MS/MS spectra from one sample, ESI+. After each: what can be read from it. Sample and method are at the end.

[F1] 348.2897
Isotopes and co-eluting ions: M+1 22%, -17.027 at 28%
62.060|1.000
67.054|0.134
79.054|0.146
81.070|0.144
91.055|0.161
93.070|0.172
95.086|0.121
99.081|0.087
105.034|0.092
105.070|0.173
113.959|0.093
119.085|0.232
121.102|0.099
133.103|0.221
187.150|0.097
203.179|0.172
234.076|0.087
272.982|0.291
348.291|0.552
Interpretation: Level 3: NAE 20:4 | C22H37NO2 | [M+H]+. Double-bond position and branching are not determined. It comes off at 14.2 min. Collision energy 32.
Peak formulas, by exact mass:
  348.291: C22H38NO2+ (precursor)
  203.179: C15H23+
  121.102: C9H13+
  119.085: C9H11+
  105.070: C8H9+
  105.034: C7H5O+
  99.081: C6H11O+
  95.086: C7H11+
  93.070: C7H9+
  91.055: C7H7+
  81.070: C6H9+
  79.054: C6H7+
  67.054: C5H7+
  62.060: C2H8NO+

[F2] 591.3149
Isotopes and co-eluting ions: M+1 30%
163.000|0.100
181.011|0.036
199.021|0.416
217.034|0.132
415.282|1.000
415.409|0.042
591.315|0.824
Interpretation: C30H48NaO10+; most likely C30H48O10 as [M+Na]+. No structure assigned. Class: Steroids and steroid derivatives. It comes off at 14.3 min. Collision energy 32.
Candidates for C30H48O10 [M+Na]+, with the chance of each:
  chenodeoxycholoyl-24-O-(beta-glucuronate), CC(CCC(=O)OC1OC(C(=O)O)C(O)C(O)C1O)C1CCC2C3C(O)CC4CC(O)CCC4(C)C3CCC12C (0.18)
  hyodeoxycholate 6-O-(beta-glucuronate), CC(CCC(=O)O)C1CCC2C3CC(OC4OC(C(=O)O)C(O)C(O)C4O)C4CC(O)CCC4(C)C3CCC12C (0.10)
  CC(CCC(=O)O)C1CCC2C3C(O)CC4CC(OC5OC(C(=O)O)C(O)C(O)C5O)CCC4(C)C3CCC12C (0.07)
  deoxycholoyl-24-O-(beta-glucuronate), CC(CCC(=O)OC1OC(C(=O)O)C(O)C(O)C1O)C1CCC2C3CCC4CC(O)CCC4(C)C3CC(O)C12C (0.07)
  other (0.58)
Peak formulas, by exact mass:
  591.315: C30H48NaO10+ (precursor)
  415.282: C24H40NaO4+
  217.034: C8H9O7+
  199.021: C6H8NaO6+
  163.000: C6H4NaO4+

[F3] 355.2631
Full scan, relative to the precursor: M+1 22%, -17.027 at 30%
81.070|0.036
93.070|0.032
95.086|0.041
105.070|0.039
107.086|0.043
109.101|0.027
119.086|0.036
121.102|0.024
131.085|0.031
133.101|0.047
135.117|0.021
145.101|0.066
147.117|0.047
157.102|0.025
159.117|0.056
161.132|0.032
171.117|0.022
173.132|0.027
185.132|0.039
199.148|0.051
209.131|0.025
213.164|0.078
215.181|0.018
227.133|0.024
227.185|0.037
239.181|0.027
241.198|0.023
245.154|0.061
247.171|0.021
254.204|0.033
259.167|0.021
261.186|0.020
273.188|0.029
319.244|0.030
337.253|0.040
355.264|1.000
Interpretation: Ion formula C24H35O2+; adduct and structure open. Class: Steroids and steroid derivatives. It comes off at 14.2 min. Collision energy 32.
Peak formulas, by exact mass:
  355.264: C24H35O2+ (precursor)
  337.253: C24H33O+ loss of H2O
  261.186: C17H25O2+ loss of C7H10
  254.204: C19H26+•
  245.154: C16H21O2+
  239.181: C18H23+
  215.181: C16H23+
  213.164: C16H21+
  199.148: C15H19+
  185.132: C14H17+
  173.132: C13H17+
  171.117: C13H15+
  161.132: C12H17+
  159.117: C12H15+
  157.102: C12H13+
  147.117: C11H15+
  145.101: C11H13+
  135.117: C10H15+
  133.101: C10H13+
  131.085: C10H11+
  121.102: C9H13+
  119.086: C9H11+
  109.101: C8H13+
  107.086: C8H11+
  105.070: C8H9+
  95.086: C7H11+
  93.070: C7H9+
  81.070: C6H9+

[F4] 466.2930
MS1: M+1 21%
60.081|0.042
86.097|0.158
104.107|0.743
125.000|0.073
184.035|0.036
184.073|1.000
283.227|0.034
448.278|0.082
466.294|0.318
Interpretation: Lipid: LPC 14:1 (C22H44NO7P, [M+H]+). Double-bond position and branching are not determined. It comes off at 14.3 min. Collision energy 32.
Peak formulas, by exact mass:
  466.294: C22H45NO7P+ (precursor)
  184.073: C5H15NO4P+
  125.000: C2H6O4P+
  104.107: C5H14NO+
  86.097: C5H12N+
  60.081: C3H10N+

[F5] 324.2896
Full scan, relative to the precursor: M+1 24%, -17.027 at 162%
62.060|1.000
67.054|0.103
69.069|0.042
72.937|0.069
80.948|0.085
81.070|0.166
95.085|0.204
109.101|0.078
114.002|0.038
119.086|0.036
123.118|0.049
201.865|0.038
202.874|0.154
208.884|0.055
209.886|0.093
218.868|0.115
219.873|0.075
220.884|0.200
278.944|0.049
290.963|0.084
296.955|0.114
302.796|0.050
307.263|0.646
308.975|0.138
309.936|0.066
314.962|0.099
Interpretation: Lipid: NAE 18:2 (C20H37NO2, [M+H]+). Double-bond position and branching are not determined. It comes off at 14.2 min. Collision energy 32.
Peak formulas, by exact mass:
  307.263: C20H35O2+ loss of NH3
  123.118: C9H15+
  109.101: C8H13+
  95.085: C7H11+
  81.070: C6H9+
  67.054: C5H7+
  62.060: C2H8NO+

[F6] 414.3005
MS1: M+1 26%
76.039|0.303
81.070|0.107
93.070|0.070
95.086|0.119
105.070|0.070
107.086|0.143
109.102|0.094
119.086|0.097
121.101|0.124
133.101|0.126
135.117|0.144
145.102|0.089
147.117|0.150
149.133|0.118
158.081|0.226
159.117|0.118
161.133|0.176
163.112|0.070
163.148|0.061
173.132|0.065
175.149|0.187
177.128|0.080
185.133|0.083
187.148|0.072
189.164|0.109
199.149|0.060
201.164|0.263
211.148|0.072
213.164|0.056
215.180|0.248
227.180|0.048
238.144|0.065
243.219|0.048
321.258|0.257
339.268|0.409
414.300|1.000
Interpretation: Ion formula C26H40NO3+; adduct and structure open. Class: Steroids and steroid derivatives. It comes off at 14.1 min. Collision energy 32.
Peak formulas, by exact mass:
  414.300: C26H40NO3+ (precursor)
  339.268: C24H35O+ loss of C2H5NO2
  321.258: C24H33+ loss of C2H7NO3
  238.144: C13H20NO3+
  227.180: C17H23+
  215.180: C16H23+
  213.164: C16H21+
  211.148: C16H19+
  201.164: C15H21+
  199.149: C15H19+
  189.164: C14H21+
  187.148: C14H19+
  185.133: C14H17+
  177.128: C12H17O+
  175.149: C13H19+
  173.132: C13H17+
  163.148: C12H19+
  163.112: C11H15O+
  161.133: C12H17+
  159.117: C12H15+
  158.081: C7H12NO3+
  149.133: C11H17+
  147.117: C11H15+
  145.102: C11H13+
  135.117: C10H15+
  133.101: C10H13+
  121.101: C9H13+
  119.086: C9H11+
  109.102: C8H13+
  107.086: C8H11+
  105.070: C8H9+
  95.086: C7H11+
  93.070: C7H9+
  81.070: C6H9+
  76.039: C2H6NO2+

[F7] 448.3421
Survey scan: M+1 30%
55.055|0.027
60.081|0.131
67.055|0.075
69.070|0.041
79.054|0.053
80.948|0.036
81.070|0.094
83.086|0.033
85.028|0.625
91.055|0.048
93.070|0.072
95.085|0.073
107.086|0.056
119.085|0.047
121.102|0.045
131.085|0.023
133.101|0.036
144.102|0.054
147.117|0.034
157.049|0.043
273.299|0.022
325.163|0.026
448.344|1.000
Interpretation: Lipid CAR 20:4 (C27H45NO4, [M+H]+), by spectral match. Belongs to acylcarnitine. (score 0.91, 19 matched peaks). It comes off at 14.2 min. Collision energy 32.
Peak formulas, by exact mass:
  448.344: C27H46NO4+ (precursor)
  157.049: C7H9O4+
  147.117: C11H15+
  144.102: C7H14NO2+
  133.101: C10H13+
  131.085: C10H11+
  121.102: C9H13+
  119.085: C9H11+
  107.086: C8H11+
  95.085: C7H11+
  93.070: C7H9+
  91.055: C7H7+
  85.028: C4H5O2+
  83.086: C6H11+
  81.070: C6H9+
  79.054: C6H7+
  69.070: C5H9+
  67.055: C5H7+
  60.081: C3H10N+
  55.055: C4H7+

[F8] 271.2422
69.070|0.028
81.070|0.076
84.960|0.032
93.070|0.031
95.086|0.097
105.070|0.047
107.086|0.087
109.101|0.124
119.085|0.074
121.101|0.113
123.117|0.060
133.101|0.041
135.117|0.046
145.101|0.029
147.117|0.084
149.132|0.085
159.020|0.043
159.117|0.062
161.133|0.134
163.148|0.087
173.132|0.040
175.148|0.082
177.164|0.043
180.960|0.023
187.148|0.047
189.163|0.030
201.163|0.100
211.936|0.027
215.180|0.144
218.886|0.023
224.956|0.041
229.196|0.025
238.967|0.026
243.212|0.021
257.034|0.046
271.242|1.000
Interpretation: Ion formula C20H31+; adduct and structure open. It comes off at 14.1 min. Collision energy 32.
Peak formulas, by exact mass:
  271.242: C20H31+ (precursor)
  229.196: C17H25+ loss of C3H6
  215.180: C16H23+ loss of C4H8
  201.163: C15H21+ loss of C5H10
  189.163: C14H21+ loss of C6H10
  187.148: C14H19+ loss of C6H12
  177.164: C13H21+ loss of C7H10
  175.148: C13H19+ loss of C7H12
  163.148: C12H19+
  161.133: C12H17+
  159.117: C12H15+
  149.132: C11H17+
  147.117: C11H15+
  145.101: C11H13+
  135.117: C10H15+
  133.101: C10H13+
  123.117: C9H15+
  121.101: C9H13+
  119.085: C9H11+
  109.101: C8H13+
  107.086: C8H11+
  105.070: C8H9+
  95.086: C7H11+
  93.070: C7H9+
  81.070: C6H9+
  69.070: C5H9+

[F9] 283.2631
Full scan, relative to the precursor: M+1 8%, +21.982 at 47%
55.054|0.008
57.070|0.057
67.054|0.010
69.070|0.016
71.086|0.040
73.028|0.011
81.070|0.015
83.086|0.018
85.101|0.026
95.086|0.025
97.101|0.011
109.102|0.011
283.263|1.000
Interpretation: Ion formula C18H35O2+; adduct and structure open. It comes off at 14.3 min. Collision energy 32.
Peak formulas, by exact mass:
  283.263: C18H35O2+ (precursor)
  109.102: C8H13+
  97.101: C7H13+
  95.086: C7H11+
  85.101: C6H13+
  83.086: C6H11+
  81.070: C6H9+
  73.028: C3H5O2+
  71.086: C5H11+
  69.070: C5H9+
  67.054: C5H7+
  57.070: C4H9+
  55.054: C4H7+

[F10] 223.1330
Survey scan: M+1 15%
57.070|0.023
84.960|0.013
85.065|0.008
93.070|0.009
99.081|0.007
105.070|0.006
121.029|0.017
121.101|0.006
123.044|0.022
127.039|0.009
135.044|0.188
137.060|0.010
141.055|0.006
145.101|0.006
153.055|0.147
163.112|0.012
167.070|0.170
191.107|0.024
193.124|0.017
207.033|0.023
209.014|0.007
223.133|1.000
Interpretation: Ion formula C13H19O3+; adduct and structure open. It comes off at 14.1 min. Collision energy 32.
Peak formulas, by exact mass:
  223.133: C13H19O3+ (precursor)
  191.107: C12H15O2+ loss of CH4O
  167.070: C9H11O3+ loss of C4H8
  163.112: C11H15O+ loss of C2H4O2
  153.055: C8H9O3+ loss of C5H10
  137.060: C8H9O2+ loss of C5H10O
  135.044: C8H7O2+ loss of C5H12O
  127.039: C6H7O3+ loss of C7H12
  123.044: C7H7O2+
  121.029: C7H5O2+
  93.070: C7H9+
  85.065: C5H9O+
  57.070: C4H9+

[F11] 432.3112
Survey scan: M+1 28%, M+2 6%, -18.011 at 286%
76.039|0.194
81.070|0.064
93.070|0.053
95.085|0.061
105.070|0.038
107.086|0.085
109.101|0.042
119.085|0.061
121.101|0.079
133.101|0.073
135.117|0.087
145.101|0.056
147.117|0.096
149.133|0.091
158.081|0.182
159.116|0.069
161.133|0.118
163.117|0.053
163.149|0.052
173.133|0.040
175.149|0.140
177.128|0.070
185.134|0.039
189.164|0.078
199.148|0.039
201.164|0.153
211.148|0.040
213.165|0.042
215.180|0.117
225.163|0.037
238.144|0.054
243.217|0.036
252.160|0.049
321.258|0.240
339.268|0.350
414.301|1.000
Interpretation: Glycoursodeoxycholic acid, C26H43NO5, [M+H-H2O]+, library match (level 2). SMILES CC(CCC(=O)NCC(=O)O)C1CCC2C3C(O)CC4CC(O)CCC4(C)C3CCC12C. Compound class: Steroids and steroid derivatives. It comes off at 14.1 min. Collision energy 32.
Peak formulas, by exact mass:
  414.301: C26H40NO3+ loss of H2O
  339.268: C24H35O+ loss of C2H7NO3
  321.258: C24H33+
  252.160: C14H22NO3+
  238.144: C13H20NO3+
  215.180: C16H23+
  213.165: C16H21+
  211.148: C16H19+
  201.164: C15H21+
  199.148: C15H19+
  189.164: C14H21+
  177.128: C12H17O+
  175.149: C13H19+
  173.133: C13H17+
  163.149: C12H19+
  161.133: C12H17+
  159.116: C12H15+
  158.081: C7H12NO3+ (piece *C(C)CCC(=O)NCC(=O)O)
  149.133: C11H17+
  147.117: C11H15+
  145.101: C11H13+
  135.117: C10H15+
  133.101: C10H13+
  121.101: C9H13+
  119.085: C9H11+
  109.101: C8H13+
  107.086: C8H11+
  105.070: C8H9+
  95.085: C7H11+
  93.070: C7H9+
  81.070: C6H9+
  76.039: C2H6NO2+

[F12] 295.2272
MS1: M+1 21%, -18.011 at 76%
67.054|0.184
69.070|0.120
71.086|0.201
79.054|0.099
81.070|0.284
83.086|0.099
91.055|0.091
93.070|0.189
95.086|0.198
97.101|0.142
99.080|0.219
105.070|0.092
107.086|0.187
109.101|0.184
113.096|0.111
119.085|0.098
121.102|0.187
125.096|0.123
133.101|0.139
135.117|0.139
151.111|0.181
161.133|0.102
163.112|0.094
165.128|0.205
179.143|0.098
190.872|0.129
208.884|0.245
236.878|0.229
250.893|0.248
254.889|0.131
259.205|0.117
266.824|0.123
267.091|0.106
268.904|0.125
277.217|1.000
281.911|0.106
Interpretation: Level 3: C18H30O3 | [M+H]+ | FA 18:3;O or isomer. Compound class: fatty acid. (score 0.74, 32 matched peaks). It comes off at 14.0 min. Collision energy 32.
Peak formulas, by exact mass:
  277.217: C18H29O2+ loss of H2O
  179.143: C12H19O+
  165.128: C11H17O+
  163.112: C11H15O+
  161.133: C12H17+
  135.117: C10H15+
  133.101: C10H13+
  125.096: C8H13O+
  121.102: C9H13+
  119.085: C9H11+
  113.096: C7H13O+
  109.101: C8H13+
  107.086: C8H11+
  105.070: C8H9+
  99.080: C6H11O+
  97.101: C7H13+
  95.086: C7H11+
  93.070: C7H9+
  91.055: C7H7+
  83.086: C6H11+
  81.070: C6H9+
  79.054: C6H7+
  71.086: C5H11+
  69.070: C5H9+
  67.054: C5H7+

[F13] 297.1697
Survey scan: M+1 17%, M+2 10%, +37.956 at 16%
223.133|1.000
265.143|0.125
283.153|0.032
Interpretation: C16H25O5+; most likely C16H24O5 as [M+H]+. No structure assigned. It comes off at 14.1 min. Collision energy 32.
Candidates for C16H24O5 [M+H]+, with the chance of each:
  CCCCCc1oc(CCC(=O)OC)c(C(=O)OC)c1C (0.31)
  CCCc1oc(CCC(=O)OC)c(C(=O)OC)c1CCC (0.09)
  methyl 3-(4-octyl-2,5-dioxofuran-3-yl)propanoate, CCCCCCCCC1=C(CCC(=O)OC)C(=O)OC1=O (0.09)
  other (0.51)
Peak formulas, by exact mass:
  265.143: C15H21O4+ loss of CH4O
  223.133: C13H19O3+ loss of C3H6O2

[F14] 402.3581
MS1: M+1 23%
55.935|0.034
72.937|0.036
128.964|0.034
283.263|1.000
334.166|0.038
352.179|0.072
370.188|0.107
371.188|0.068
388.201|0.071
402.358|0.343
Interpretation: Ion formula C23H48NO4+; adduct and structure open. It comes off at 14.3 min. Collision energy 32.
Candidates, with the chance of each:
  2-hexadecanoyloxyethyl-bis(2-hydroxyethyl)-methylazanium, CCCCCCCCCCCCCCCC(=O)OCC[N+](C)(CCO)CCO as [M]+ (0.45)
  2-(2-prop-2-enoxyethoxy)ethyl hexadecanoate, C=CCOCCOCCOC(=O)CCCCCCCCCCCCCCC as [M+NH4]+ (0.05)
  2-[2-[2-(methylamino)ethoxy]ethoxy]ethyl hexadecanoate, CCCCCCCCCCCCCCCC(=O)OCCOCCOCCNC as [M+H]+ (0.05)
  other (0.45)
Peak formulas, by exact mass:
  402.358: C23H48NO4+ (precursor)
  283.263: C18H35O2+

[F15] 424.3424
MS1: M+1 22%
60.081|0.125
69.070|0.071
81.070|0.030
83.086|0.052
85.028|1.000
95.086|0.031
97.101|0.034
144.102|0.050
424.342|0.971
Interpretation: Ion formula C25H46NO4+; adduct and structure open. Class: Fatty Acyls. It comes off at 14.2 min. Collision energy 32.
Peak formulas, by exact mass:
  424.342: C25H46NO4+ (precursor)
  144.102: C7H14NO2+
  85.028: C4H5O2+
  83.086: C6H11+
  69.070: C5H9+
  60.081: C3H10N+

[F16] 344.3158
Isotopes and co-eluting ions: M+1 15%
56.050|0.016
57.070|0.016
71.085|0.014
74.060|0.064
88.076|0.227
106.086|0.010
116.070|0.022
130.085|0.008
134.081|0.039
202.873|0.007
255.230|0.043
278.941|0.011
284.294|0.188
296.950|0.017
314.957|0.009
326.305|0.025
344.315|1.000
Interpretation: C20H42NO3+; most likely C20H41NO3 as [M+H]+. No structure assigned. It comes off at 14.2 min. Collision energy 32.
Peak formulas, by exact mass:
  344.315: C20H42NO3+ (precursor)
  326.305: C20H40NO2+ loss of H2O
  284.294: C18H38NO+ loss of C2H4O2
  134.081: C5H12NO3+
  116.070: C5H10NO2+
  106.086: C4H12NO2+
  88.076: C4H10NO+
  74.060: C3H8NO+
  71.085: C5H11+
  57.070: C4H9+
  56.050: C3H6N+

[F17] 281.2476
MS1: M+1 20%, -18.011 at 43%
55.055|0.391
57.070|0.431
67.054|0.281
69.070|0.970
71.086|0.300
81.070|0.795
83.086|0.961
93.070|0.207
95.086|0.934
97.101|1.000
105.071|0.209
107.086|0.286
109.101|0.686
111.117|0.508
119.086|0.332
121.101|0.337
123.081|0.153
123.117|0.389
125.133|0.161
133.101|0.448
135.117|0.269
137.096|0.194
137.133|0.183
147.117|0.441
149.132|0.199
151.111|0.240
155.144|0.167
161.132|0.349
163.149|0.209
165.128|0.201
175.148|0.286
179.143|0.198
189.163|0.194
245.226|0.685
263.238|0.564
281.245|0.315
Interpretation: Ion formula C18H33O2+; adduct and structure open. Class: Fatty Acyls. It comes off at 14.3 min. Collision energy 32.
Peak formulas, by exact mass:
  281.245: C18H33O2+ (precursor)
  263.238: C18H31O+ loss of H2O
  245.226: C18H29+ loss of 2 H2O
  179.143: C12H19O+
  165.128: C11H17O+
  163.149: C12H19+
  149.132: C11H17+
  147.117: C11H15+
  137.133: C10H17+
  137.096: C9H13O+
  135.117: C10H15+
  133.101: C10H13+
  125.133: C9H17+
  123.117: C9H15+
  123.081: C8H11O+
  121.101: C9H13+
  119.086: C9H11+
  111.117: C8H15+
  109.101: C8H13+
  107.086: C8H11+
  105.071: C8H9+
  97.101: C7H13+
  95.086: C7H11+
  93.070: C7H9+
  83.086: C6H11+
  81.070: C6H9+
  71.086: C5H11+
  69.070: C5H9+
  67.054: C5H7+
  57.070: C4H9+
  55.055: C4H7+

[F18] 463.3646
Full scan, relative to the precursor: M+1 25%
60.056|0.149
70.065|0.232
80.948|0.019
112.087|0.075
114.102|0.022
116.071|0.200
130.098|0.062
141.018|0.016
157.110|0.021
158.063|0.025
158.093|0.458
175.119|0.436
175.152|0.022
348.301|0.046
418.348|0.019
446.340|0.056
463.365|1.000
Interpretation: C26H47N4O3+; most likely C26H46N4O3 as [M+H]+. No structure assigned. Class: Carboxylic acids and derivatives. It comes off at 14.1 min. Collision energy 32.
Peak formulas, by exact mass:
  463.365: C26H47N4O3+ (precursor)
  348.301: C21H38N3O+
  175.119: C6H15N4O2+
  158.093: C6H12N3O2+
  130.098: C5H12N3O+
  116.071: C5H10NO2+
  114.102: C5H12N3+
  112.087: C5H10N3+
  70.065: C4H8N+

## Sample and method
Sample origin: Homo sapiens
Acquired on: Thermo Q Exactive HF-X Orbitrap
Run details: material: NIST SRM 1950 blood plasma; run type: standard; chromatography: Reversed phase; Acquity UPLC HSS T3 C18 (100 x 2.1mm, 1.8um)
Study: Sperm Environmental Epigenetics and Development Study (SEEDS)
